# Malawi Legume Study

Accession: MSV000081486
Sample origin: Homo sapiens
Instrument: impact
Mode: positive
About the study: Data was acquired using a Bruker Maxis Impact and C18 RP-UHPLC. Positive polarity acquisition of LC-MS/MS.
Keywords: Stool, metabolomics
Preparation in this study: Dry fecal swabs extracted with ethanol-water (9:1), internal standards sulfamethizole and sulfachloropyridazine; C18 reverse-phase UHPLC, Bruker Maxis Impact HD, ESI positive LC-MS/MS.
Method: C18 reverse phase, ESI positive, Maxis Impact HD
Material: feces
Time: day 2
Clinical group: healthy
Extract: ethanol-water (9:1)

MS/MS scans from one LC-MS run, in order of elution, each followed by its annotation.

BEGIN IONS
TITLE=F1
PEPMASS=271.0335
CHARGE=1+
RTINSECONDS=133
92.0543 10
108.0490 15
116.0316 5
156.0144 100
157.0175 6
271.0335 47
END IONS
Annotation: Neutral formula C9H10N4O2S2 ([M+H]+); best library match sulfamethizole, SMILES Cc1nnc(NS(=O)(=O)c2ccc(N)cc2)s1. No standard was run, so an isomer is possible.

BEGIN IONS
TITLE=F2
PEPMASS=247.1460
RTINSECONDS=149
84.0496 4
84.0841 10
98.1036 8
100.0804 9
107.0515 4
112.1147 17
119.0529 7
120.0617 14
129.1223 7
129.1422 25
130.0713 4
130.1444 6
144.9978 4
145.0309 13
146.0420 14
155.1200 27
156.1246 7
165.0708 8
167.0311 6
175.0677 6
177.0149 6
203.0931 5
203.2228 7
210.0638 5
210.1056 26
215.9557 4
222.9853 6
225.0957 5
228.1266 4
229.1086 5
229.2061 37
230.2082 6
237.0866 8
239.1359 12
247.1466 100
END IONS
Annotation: No annotation.

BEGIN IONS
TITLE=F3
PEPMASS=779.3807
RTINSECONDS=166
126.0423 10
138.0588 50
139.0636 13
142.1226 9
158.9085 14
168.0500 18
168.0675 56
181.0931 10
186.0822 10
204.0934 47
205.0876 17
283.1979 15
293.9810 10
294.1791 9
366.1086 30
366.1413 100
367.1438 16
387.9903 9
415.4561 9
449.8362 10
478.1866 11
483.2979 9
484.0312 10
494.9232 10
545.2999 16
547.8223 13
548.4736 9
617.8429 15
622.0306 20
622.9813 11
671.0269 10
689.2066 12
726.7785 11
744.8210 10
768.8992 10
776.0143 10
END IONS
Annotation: Unknown.

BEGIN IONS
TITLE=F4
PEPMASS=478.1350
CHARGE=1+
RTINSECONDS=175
136.0791 8
188.0680 4
228.1101 7
242.0784 4
256.1018 23
257.1007 5 C12H17O6+
274.1120 9
284.0928 9 C16H14NO4+
302.0644 4 C15H12NO6+
302.1038 100 C16H16NO5+
303.1057 13
304.1076 6
478.1339 21 C22H24NO11+ (precursor)
END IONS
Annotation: Composition C22H24NO11+; not identified further. (p = 0.94)

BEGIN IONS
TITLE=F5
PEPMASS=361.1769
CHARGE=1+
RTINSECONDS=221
87.0612 7
99.1223 8
121.1012 9 C9H13+
180.1041 10
184.0810 16
187.0746 10 C12H11O2+
199.0825 9
199.1290 20
210.0923 11 C14H12NO+
224.1129 15
227.0809 16 C13H11N2O2+
227.1217 15
228.0884 10 C10H14NO5+
238.0922 17
243.1094 10
255.1159 78
256.1148 14
267.0974 8 C12H15N2O5+
269.1272 14 C16H17N2O2+
282.8232 7
285.1220 11 C16H17N2O3+
287.1347 8
297.1242 100 C17H17N2O3+
298.1281 15
299.1300 12
302.6712 9
305.1513 7 C16H21N2O4+
315.1343 79 C17H19N2O4+
316.1317 13
321.2150 13
337.2047 10
338.0006 8
339.2289 9
343.1636 40 C19H23N2O4+
344.1675 18
361.1742 40 C19H25N2O5+ (precursor)
END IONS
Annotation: Likely formula C19H24N2O5 ([M+H]+, ion C19H25N2O5+). (p = 0.91)

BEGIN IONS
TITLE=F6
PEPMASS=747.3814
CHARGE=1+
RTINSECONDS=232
86.1030 6
213.1646 13 C16H21+
355.2638 95 C24H35O2+
356.2648 17
373.2745 100 C24H37O3+
374.2787 29
375.2763 17
391.2910 26
392.2857 5
526.2433 4
531.2889 5
612.2908 4
636.3708 4
706.0085 5
744.5092 4
END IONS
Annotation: Likely formula C36H58O16 ([M+H]+, ion C36H59O16+). Likely class: Steroids and steroid derivatives. (p = 0.94).
Chance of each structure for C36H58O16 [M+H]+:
  CC(CCC(=O)O)C1CCC2C3C(O)CC4CC(OC5OC(C(=O)O)C(OC6OC(CO)C(O)C(O)C6O)C(O)C5O)CCC4(C)C3CC(O)C12C (in silico) (9%)
  CC(CCC(=O)O)C1CCC2C3C(O)CC4CC(OC5OC(C(=O)O)C(O)C(OC6OC(CO)C(O)C(O)C6O)C5O)CCC4(C)C3CC(O)C12C (in silico) (7%)
  none of these (84%)

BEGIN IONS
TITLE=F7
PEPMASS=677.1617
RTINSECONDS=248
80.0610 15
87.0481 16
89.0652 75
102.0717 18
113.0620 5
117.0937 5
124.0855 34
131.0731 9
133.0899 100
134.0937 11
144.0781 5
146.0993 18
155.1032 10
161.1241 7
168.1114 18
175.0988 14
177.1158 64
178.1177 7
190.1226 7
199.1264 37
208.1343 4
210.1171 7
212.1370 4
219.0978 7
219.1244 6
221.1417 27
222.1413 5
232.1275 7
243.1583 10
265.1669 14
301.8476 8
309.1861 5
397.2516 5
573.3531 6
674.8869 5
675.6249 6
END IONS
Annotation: No annotation.

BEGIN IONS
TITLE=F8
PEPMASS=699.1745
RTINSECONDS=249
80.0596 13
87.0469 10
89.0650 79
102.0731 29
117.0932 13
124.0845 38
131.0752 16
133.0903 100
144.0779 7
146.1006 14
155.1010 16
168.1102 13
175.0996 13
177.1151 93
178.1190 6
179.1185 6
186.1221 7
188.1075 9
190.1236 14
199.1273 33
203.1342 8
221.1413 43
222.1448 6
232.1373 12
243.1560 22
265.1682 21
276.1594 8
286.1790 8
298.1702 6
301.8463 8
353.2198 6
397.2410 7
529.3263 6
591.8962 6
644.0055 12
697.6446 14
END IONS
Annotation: Unassigned.

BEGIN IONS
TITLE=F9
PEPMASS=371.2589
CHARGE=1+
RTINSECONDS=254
131.0912 6
133.1053 14
144.0965 7
145.1093 9
159.1208 20
168.0928 7
169.1016 9 C13H13+
170.1073 10
171.1208 8
175.1129 6 C12H15O+
183.1211 9
185.1328 7 C14H17+
195.1417 8
197.1344 27
207.1185 7
211.1500 15
225.0955 8
225.1701 8
227.1478 7
242.1699 8
243.1419 14
247.9366 11
269.9400 7
273.1883 8
275.1786 8 C21H23+
302.1171 7
317.2135 7 C20H29O3+
332.7700 6
335.2377 54 C24H31O+
336.2426 20
348.0240 7
353.2488 100 C24H33O2+
354.2504 29
355.2595 12
355.9543 7
371.2589 99 C24H35O3+ (precursor)
END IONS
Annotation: Composition C24H35O3+; not identified further. Possibly formed in the source. (p = 0.98)

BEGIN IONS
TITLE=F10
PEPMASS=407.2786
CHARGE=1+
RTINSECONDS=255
145.1049 5
147.1201 7
159.1196 5
171.1200 5
197.1356 4
199.1485 8 C15H19+
209.1212 5
213.1647 11 C16H21+
215.1471 5
227.1431 5
231.1758 7 C16H23O+
243.1400 12
245.1548 5 C16H21O2+
271.1729 5
307.2424 23 C23H31+
308.2430 5
325.2509 6
335.2357 16
353.1833 4
353.2484 100 C24H33O2+
354.2517 29
371.2568 47
372.2591 10
389.2670 61
390.2737 13
407.2789 26 C24H39O5+ (precursor)
END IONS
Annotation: [M+H]+ of C24H38O5. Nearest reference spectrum 3-alpha-7-beta-12-keto, CC(CCC(=O)O)C1CCC2C3C(O)CC4CC(O)CCC4(C)C3CC(=O)C12C; the fit is partial, so an isomer is as likely. The isomer 7-Ketodeoxycholic acid (CC(CCC(=O)O)C1CCC2C3C(=O)CC4CC(O)CCC4(C)C3CC(O)C12C) fits about as well. Belongs to Steroids and steroid derivatives.

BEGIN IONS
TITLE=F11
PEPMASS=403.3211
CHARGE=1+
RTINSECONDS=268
83.0891 6
95.0907 6
113.1001 6
129.0925 21
133.9731 6
135.1211 6
147.1227 6
155.1078 6 C9H15O2+
161.1369 9
175.1487 6 C13H19+
187.1451 6
201.1657 6
213.1669 7
228.1760 8
229.1997 12
239.1786 9
241.1949 6 C18H25+
245.9507 8
253.2041 8
257.1906 10 C18H25O+
310.0652 7
313.1174 7
323.2233 7
323.2784 13
329.2415 7
339.1983 6
349.2892 14 C26H37+
355.9527 7
360.3960 6
367.2919 17
368.9887 6
378.0046 9
381.9949 7
385.3114 100 C26H41O2+
386.3147 12
403.3195 42 C26H43O3+ (precursor)
END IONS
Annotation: Composition C26H43O3+; not identified further. (p = 0.96)

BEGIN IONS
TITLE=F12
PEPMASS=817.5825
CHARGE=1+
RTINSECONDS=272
355.2643 100 C24H35O2+
356.2675 25
373.2744 72 C24H37O3+
374.2780 20
391.2854 6 C24H39O4+
799.5730 9 C48H79O9+
800.5745 5
817.5824 32 C48H81O10+ (precursor)
END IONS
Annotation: Composition C48H81O10+; not identified further. (p = 1.00).
Chance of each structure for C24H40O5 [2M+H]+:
  cholic acid, CC(CCC(=O)O)C1CCC2C3C(O)CC4CC(O)CCC4(C)C3CC(O)C12C (30%)
  none of these (70%)

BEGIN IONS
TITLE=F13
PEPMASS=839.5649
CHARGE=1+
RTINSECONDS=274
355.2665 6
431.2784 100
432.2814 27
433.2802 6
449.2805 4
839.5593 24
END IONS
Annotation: Composition C48H80NaO10+; not identified further. (p = 1.00)

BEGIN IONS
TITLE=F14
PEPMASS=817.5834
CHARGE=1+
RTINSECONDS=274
245.1581 7
254.2076 6
337.2541 4 C24H33O+
355.2636 100 C24H35O2+
356.2679 28
373.2736 76 C24H37O3+
374.2782 17
391.2839 8 C24H39O4+
799.5790 6
817.5823 27 C48H81O10+ (precursor)
END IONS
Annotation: Composition C48H81O10+; not identified further. (p = 1.00).
Chance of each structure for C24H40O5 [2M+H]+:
  cholic acid, CC(CCC(=O)O)C1CCC2C3C(O)CC4CC(O)CCC4(C)C3CC(O)C12C (30%)
  none of these (70%)

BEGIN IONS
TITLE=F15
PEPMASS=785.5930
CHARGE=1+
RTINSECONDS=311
161.1364 4
357.2803 100 C24H37O2+
358.2835 23
375.2895 15 C24H39O3+
376.2966 4
END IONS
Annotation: Composition C48H81O8+; not identified further. Likely class: Steroids and steroid derivatives. (p = 1.00)

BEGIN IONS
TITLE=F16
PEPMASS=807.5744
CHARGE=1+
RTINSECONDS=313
155.1105 4
164.1136 4
184.0837 8
262.1284 5
357.2833 5
358.1555 5
358.2761 7
413.1977 4 C24H29O6+
414.2310 4
415.2839 100
416.2847 30
433.2936 31
434.2943 10
456.2914 7
499.6656 6
528.1487 6
534.4572 5
581.4294 5
590.3939 5
623.1042 4
644.0226 4
657.5875 5
691.9629 5
698.4963 5
708.4665 5
713.0928 4
715.9896 5
761.4163 5
779.5605 5
782.1917 5
786.8772 5
805.1909 5
807.5771 5 C48H80NaO8+ (precursor)
END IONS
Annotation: Composition C48H80NaO8+; not identified further. (p = 0.95)

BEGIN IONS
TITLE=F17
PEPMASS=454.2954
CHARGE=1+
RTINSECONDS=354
165.0906 7 C10H13O2+
171.0038 6
189.0200 6
216.0654 14
243.2720 11
282.2813 24 C18H36NO+
283.2882 7
284.0896 6 C9H19NO7P+
289.1693 8
292.9553 6
296.1721 5
312.3265 5 C20H42NO+
313.2771 100
314.2835 35
322.0946 7
330.9425 11
336.9814 7
354.9018 7
359.6599 13
368.9927 5
374.8251 7
385.8713 6
386.0894 7
386.8926 7
393.2442 9
409.0209 9
415.1090 9
426.5045 13
430.0188 11
434.2688 6
435.3267 7
436.2894 6
437.2883 13
442.0465 14
452.5358 10
END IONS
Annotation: Lipid: LPE 16:0 (C21H44NO7P, [M+H]+). Branching and the place of the chain on the backbone are not determined.

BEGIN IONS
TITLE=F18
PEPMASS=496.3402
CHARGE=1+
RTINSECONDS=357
86.1010 6
184.0752 100 C12H10NO+
185.0814 10
313.2725 7 C19H37O3+
393.2391 4 C19H38O6P+
425.0914 4
496.3409 36 C24H51NO7P+ (precursor)
END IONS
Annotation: Composition C24H51NO7P+; not identified further. (p = 0.99)
